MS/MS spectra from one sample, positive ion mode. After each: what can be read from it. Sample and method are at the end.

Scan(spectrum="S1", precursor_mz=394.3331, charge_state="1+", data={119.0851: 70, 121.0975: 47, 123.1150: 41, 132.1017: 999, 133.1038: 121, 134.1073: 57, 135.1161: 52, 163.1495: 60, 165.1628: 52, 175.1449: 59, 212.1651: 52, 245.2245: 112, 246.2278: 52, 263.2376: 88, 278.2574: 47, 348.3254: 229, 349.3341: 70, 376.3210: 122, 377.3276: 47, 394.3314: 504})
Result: Fragment formulas: 376.3210 C24H42NO2+, 348.3254 C23H42NO+, 263.2376 C18H31O+, 245.2245 C18H29+, 132.1017 C6H14NO2+, 119.0851 C9H11+. The ion is C24H44NO3+. Likely class: Carboxylic acids and derivatives. Estimated probability 1.00. Retention 7.7 min.

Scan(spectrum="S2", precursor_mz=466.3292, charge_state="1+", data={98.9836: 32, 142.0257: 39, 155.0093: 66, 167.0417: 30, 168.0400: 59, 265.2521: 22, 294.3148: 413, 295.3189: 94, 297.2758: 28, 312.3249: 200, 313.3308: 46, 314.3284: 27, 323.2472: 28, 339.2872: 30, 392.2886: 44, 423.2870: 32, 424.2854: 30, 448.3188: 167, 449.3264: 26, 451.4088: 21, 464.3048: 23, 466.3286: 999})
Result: Main product ions: 448.3188 C23H47NO5P+, 312.3249 C20H42NO+, 294.3148 C20H40N+, 155.0093 C3H8O5P+. C23H49NO6P+; most likely C23H48NO6P as [M+H]+. No structure assigned. Likely class: Glycerophospholipids. Estimated probability 0.94. Retention 8.1 min.
Ranked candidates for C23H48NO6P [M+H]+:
- 0.09 CCCCCCCCC=CCCCCCCCCNCCOP(=O)(O)OCC(O)CO (in silico)
- 0.91 something else

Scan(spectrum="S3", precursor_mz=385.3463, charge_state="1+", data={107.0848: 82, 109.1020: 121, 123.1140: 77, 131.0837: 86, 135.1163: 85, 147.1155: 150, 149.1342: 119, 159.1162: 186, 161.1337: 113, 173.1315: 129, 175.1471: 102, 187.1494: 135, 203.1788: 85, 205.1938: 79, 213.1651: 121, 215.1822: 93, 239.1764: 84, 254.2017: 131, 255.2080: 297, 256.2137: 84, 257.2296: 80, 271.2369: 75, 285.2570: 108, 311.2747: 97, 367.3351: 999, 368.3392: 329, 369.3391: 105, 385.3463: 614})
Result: Assigned ions: 367.3351 C27H43+, 285.2570 C21H33+, 175.1471 C13H19+, 173.1315 C13H17+, 159.1162 C12H15+, 135.1163 C10H15+. The ion is C27H45O+. Likely class: Steroids and steroid derivatives. Estimated probability 1.00. Retention 7.7 min.

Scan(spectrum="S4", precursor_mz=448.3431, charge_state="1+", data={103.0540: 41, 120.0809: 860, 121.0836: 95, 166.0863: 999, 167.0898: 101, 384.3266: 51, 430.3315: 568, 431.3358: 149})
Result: Fragment formulas: 430.3315 C27H44NO3+, 384.3266 C26H42NO+, 166.0863 C9H12NO2+, 120.0809 C8H10N+, 103.0540 C8H7+. The ion is C27H46NO4+. Likely class: Carboxylic acids and derivatives. Estimated probability 1.00. Retention 8.3 min.

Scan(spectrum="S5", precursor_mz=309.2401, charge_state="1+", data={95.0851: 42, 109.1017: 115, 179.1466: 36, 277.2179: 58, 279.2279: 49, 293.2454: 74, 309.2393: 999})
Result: C17H34NaO3+; most likely C17H34O3 as [M+Na]+. No structure assigned. Likely class: Fatty Acyls. This ion alone may not settle the call. Estimated probability 0.92. Retention 8.5 min.

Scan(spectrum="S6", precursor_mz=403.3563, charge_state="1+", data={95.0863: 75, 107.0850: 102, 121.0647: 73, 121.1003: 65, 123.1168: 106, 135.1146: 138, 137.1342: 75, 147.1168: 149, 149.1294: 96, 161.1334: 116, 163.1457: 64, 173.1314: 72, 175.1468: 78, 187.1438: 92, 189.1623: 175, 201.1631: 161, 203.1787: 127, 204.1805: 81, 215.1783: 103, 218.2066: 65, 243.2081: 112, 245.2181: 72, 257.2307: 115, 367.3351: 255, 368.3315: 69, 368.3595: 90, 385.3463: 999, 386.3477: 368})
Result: Assigned ions: 385.3463 C27H45O+, 367.3351 C27H43+, 189.1623 C14H21+. The ion is C27H47O2+. Likely class: Steroids and steroid derivatives. Estimated probability 1.00. Retention 8.0 min.

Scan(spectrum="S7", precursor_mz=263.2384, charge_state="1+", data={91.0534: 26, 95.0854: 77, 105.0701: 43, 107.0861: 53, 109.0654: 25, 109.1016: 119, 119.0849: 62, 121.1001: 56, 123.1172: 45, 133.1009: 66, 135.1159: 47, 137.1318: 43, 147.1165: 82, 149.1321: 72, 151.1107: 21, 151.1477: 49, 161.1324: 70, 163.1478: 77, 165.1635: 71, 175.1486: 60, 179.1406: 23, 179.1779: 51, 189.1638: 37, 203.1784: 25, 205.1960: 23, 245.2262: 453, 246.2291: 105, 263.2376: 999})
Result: The ion is C18H31O+. Likely class: Fatty Acyls. Estimated probability 1.00. Retention 7.4 min.

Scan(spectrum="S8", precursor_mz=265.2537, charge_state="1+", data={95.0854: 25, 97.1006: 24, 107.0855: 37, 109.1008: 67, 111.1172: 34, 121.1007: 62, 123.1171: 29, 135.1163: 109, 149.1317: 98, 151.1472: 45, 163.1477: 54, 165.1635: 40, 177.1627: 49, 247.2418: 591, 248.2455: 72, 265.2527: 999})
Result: Fragment formulas: 247.2418 C18H31+, 163.1477 C12H19+, 149.1317 C11H17+, 135.1163 C10H15+, 121.1007 C9H13+, 109.1008 C8H13+. The ion is C18H33O+. Likely class: Fatty Acyls. Estimated probability 1.00. Retention 8.1 min.

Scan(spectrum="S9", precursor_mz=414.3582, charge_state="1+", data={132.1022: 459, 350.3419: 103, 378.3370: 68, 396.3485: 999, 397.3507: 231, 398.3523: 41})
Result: Assigned ions: 396.3485 C24H46NO3+, 350.3419 C23H44NO+, 132.1022 C6H14NO2+. The ion is C24H48NO4+. Likely class: Carboxylic acids and derivatives. Estimated probability 1.00. Retention 8.3 min.

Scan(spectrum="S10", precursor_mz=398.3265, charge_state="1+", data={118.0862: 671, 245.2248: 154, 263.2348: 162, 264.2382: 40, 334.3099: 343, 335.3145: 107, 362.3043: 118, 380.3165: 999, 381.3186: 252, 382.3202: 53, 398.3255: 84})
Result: Fragments: 380.3165 C23H42NO3+, 362.3043 C23H40NO2+, 334.3099 C22H40NO+, 118.0862 C5H12NO2+. The ion is C23H44NO4+. Likely class: Carboxylic acids and derivatives. Estimated probability 1.00. Retention 7.3 min.

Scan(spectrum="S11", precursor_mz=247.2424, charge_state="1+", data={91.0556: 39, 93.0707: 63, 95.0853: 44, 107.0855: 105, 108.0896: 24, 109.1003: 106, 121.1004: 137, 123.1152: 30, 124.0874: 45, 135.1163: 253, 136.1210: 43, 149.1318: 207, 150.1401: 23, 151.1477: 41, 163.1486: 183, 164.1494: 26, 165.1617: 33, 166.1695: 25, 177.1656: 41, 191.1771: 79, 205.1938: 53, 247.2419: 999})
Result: The ion is C18H31+. Estimated probability 1.00. Retention 8.1 min.

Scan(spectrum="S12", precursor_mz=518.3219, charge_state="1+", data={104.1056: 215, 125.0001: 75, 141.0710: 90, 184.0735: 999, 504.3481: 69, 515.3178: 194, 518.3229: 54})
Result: The ion is C24H50NNaO7P+. Likely class: Glycerophospholipids. This ion alone may not settle the call. Estimated probability 0.96. Retention 7.3 min.

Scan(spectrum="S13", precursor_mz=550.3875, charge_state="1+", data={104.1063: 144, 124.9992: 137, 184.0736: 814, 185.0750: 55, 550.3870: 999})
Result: Main product ions: 184.0736 C5H15NO4P+, 124.9992 C2H6O4P+, 104.1063 C5H14NO+. LPC 20:1, C28H56NO7P, [M+H]+; lysophosphatidylcholine by its class-specific fragments. The chain is known only by its carbons and double bonds. Retention 8.2 min.

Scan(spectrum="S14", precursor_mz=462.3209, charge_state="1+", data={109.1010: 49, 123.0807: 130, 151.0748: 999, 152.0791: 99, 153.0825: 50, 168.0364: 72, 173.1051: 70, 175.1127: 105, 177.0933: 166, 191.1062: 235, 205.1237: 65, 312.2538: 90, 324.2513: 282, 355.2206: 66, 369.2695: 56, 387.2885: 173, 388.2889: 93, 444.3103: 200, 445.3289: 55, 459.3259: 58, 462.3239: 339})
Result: Fragments: 324.2513 C19H34NO3+, 191.1062 C12H15O2+, 151.0748 C9H11O2+. C27H44NO5+; most likely C27H43NO5 as [M+H]+. No structure assigned. Estimated probability 0.96. Retention 7.6 min.
Ranked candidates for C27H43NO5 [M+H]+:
- 0.20 Cc1c(O)cc2c(c1C)OC(C)(CCCC(C)CCCC(C)CCC(=O)NCC(=O)O)CC2 (in silico)
- 0.80 something else

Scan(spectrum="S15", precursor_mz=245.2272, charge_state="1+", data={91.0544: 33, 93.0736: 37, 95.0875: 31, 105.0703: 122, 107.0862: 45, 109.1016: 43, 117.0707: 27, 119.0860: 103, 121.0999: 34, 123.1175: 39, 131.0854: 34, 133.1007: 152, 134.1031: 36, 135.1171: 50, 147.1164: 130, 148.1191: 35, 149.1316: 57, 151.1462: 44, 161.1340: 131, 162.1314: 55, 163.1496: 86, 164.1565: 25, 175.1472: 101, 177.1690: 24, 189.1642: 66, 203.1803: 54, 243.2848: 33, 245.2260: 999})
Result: Main product ions: 147.1164 C11H15+, 133.1007 C10H13+, 119.0860 C9H11+, 105.0703 C8H9+. The ion is C18H29+. Estimated probability 0.97. Retention 7.5 min.

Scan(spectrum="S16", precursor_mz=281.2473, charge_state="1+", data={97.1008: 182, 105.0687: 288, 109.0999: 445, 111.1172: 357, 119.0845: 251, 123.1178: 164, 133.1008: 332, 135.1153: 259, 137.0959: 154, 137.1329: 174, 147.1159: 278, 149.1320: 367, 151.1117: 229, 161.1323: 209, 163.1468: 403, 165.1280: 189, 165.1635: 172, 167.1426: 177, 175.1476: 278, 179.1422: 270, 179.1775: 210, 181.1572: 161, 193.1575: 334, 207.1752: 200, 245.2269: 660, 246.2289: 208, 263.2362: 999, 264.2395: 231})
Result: Main product ions: 263.2362 C18H31O+, 245.2269 C18H29+, 149.1320 C11H17+. The ion is C18H33O2+. Estimated probability 1.00. Retention 7.4 min.

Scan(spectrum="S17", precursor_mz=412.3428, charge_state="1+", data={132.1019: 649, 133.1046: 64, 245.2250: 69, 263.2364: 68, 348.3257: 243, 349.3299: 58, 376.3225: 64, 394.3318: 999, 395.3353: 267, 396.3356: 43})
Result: Peaks explained: 394.3318 C24H44NO3+, 348.3257 C23H42NO+, 263.2364 C18H31O+, 132.1019 C6H14NO2+. The ion is C24H46NO4+. Likely class: Carboxylic acids and derivatives. Estimated probability 1.00. Retention 7.7 min.

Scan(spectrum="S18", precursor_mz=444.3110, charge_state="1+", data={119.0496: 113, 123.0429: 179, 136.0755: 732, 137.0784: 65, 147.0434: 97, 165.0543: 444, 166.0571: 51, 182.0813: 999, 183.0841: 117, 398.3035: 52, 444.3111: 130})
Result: Diagnostic: 136.0755 tyrosine immonium. Lipid FA 18:2 amide of tyrosine (C27H41NO4, [M+H]+), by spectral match. The chain is known only by its carbons and double bonds. Belongs to N-acyl amide. Retention 8.3 min.

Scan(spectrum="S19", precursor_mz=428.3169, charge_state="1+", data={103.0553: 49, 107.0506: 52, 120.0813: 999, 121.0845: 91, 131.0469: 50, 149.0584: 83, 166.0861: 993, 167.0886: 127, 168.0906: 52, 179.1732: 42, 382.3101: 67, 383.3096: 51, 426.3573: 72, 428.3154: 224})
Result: Characteristic ions: 120.0813 phenylalanine immonium. Lipid FA 18:2 amide of phenylalanine (C27H41NO3, [M+H]+), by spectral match. The chain is known only by its carbons and double bonds. Class: N-acyl amide. Retention 7.7 min.

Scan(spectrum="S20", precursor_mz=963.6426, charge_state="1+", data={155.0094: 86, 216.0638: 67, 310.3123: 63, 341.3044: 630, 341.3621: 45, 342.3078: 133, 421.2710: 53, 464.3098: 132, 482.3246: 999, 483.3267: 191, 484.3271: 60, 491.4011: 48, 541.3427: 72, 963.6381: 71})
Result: Peaks explained: 541.3427 C26H55O7P2+, 464.3098 C23H47NO6P+, 341.3044 C21H41O3+, 155.0094 C3H8O5P+. The ion is C46H97N2O14P2+. Likely class: Glycerophospholipids. Estimated probability 0.95. Retention 7.9 min.

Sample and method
Source: Homo sapiens
MS platform: maXis
Study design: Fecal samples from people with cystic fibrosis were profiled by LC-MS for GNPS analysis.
Clinical group: cystic fibrosis
Material: feces
Data set: CF Fecal study
Keywords: cystic fibrosis, fecal
MassIVE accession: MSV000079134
